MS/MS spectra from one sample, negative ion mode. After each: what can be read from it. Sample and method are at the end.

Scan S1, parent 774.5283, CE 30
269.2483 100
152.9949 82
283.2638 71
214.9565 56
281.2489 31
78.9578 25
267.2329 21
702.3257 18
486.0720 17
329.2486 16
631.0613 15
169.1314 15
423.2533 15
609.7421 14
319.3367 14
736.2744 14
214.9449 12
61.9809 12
Composition C41H77NO10P-; not identified further. It comes off at 738 s.
Assigned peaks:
423.2533: C27H35O4-
329.2486: C22H33O2-
319.3367: C23H43-
283.2638: C18H35O2-
281.2489: C18H33O2-
269.2483: C17H33O2-
267.2329: C17H31O2-
152.9949: C3H6O5P-

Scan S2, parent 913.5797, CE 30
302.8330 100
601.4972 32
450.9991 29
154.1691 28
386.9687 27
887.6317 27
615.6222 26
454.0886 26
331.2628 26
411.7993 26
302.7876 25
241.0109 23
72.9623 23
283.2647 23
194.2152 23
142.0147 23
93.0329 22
Fragments are those of a phosphatidylinositol. Mass fits PI 18:0_22:4, C49H87O13P, as [M-H]-. Double-bond positions are not determined. It comes off at 742 s.
Assigned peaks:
601.4972: C35H70O5P-
454.0886: C16H23O13P-•
283.2647: C18H35O2-
241.0109: C6H10O8P-

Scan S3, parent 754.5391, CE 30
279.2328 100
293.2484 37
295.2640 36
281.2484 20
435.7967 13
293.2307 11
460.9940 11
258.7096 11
Likely formula C42H78NO8P ([M-H]-, ion C42H77NO8P-). Class: Glycerophospholipids. It comes off at 744 s.
Assigned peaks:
295.2640: C19H35O2-
293.2484: C19H33O2-
281.2484: C18H33O2-
279.2328: C18H31O2-

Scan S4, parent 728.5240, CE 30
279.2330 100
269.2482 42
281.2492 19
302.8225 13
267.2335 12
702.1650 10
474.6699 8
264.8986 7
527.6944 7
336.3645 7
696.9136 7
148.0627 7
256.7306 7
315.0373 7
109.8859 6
Likely formula C40H76NO8P ([M-H]-, ion C40H75NO8P-). It comes off at 748 s.
Assigned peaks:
281.2492: C18H33O2-
279.2330: C18H31O2-
269.2482: C17H33O2-
267.2335: C17H31O2-

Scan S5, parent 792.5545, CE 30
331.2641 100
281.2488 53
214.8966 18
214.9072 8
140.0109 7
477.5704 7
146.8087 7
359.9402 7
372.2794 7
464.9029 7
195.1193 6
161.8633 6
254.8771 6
phosphatidylethanolamine; PE 18:1_22:4; C45H80NO8P; [M-H]-. Chain lengths come from the fragments; sn-positions and double-bond positions are open. It comes off at 751 s.
Assigned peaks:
331.2641: C22H35O2-
281.2488: C18H33O2-
140.0109: C2H7NO4P-

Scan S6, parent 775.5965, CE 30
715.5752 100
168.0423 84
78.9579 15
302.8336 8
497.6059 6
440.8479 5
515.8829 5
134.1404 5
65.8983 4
Level 3: SM 36:1;O2 | C41H83N2O6P | [M+HCOO]-. Sum composition; the individual chains are not resolved. It comes off at 754 s.
Assigned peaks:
715.5752: C40H80N2O6P- (C2H4O2 lost)
168.0423: C4H11NO4P-

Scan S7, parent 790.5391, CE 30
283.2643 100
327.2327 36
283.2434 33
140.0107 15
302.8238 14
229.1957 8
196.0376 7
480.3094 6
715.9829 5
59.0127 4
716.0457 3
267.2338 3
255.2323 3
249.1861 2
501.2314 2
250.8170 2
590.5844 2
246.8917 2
PE 18:0_22:6, C45H78NO8P, [M-H]-; phosphatidylethanolamine by its class-specific fragments. Chain lengths come from the fragments; sn-positions and double-bond positions are open. It comes off at 763 s.
Assigned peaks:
480.3094: C23H47NO7P-
327.2327: C22H31O2-
283.2643: C18H35O2-
283.2434: C21H31-
229.1957: C17H25-
196.0376: C5H11NO5P-
140.0107: C2H7NO4P-

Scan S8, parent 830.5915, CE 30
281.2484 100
Likely formula C44H84NO8P ([M+HCOO]-, ion C45H85NO10P-). It comes off at 763 s.
Assigned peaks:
281.2484: C18H33O2-

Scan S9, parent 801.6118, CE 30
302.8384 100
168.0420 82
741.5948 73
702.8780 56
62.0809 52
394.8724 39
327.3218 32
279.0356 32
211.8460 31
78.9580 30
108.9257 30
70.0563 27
Fragments are those of a sphingomyelin. Mass fits SM 38:2;O2, C43H85N2O6P, as [M+HCOO]-. Sum composition; the individual chains are not resolved. It comes off at 763 s.
Assigned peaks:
168.0420: C4H11NO4P-
78.9580: O3P-

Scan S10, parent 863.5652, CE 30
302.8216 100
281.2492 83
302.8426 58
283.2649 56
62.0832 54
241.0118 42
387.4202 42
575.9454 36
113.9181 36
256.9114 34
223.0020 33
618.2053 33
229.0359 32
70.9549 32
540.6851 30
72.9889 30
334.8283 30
Level 3: PI 18:0_18:1 | C45H85O13P | [M-H]-. It comes off at 764 s.
Assigned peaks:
283.2649: C18H35O2-
281.2492: C18H33O2-
241.0118: C6H10O8P-
229.0359: C9H9O7-
223.0020: C6H8O7P-

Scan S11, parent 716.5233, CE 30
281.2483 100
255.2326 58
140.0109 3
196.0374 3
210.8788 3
Lipid: PE 16:0_18:1 (C39H76NO8P, [M-H]-). Chain lengths come from the fragments; sn-positions and double-bond positions are open. It comes off at 769 s.
Assigned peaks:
281.2483: C18H33O2-
255.2326: C16H31O2-

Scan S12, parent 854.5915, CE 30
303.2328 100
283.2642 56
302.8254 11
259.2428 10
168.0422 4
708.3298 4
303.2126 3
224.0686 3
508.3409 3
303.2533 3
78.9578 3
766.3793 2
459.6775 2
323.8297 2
[M+HCOO]- of PC 38:4, C46H84NO8P. It comes off at 776 s.
Assigned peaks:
303.2328: C20H31O2-
283.2642: C18H35O2-
259.2428: C19H31-

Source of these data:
Instrument: Thermo Q Exactive HF-X Orbitrap
Preparation in this study: Cells treated 24 h, MTBE/methanol lipid extraction with SPLASH LIPIDOMIX internal standard; reversed phase C30 LC, Q Exactive HF-X, polarity switching, MS 200-1400 m/z.
Run type: pooled QC
Method: data-dependent MS2, negative mode
This injection: material: Hep3B Cells; chromatography: Reversed phase; Thermo Accucore C30 (150 x 2.1mm,2.6um)
Title: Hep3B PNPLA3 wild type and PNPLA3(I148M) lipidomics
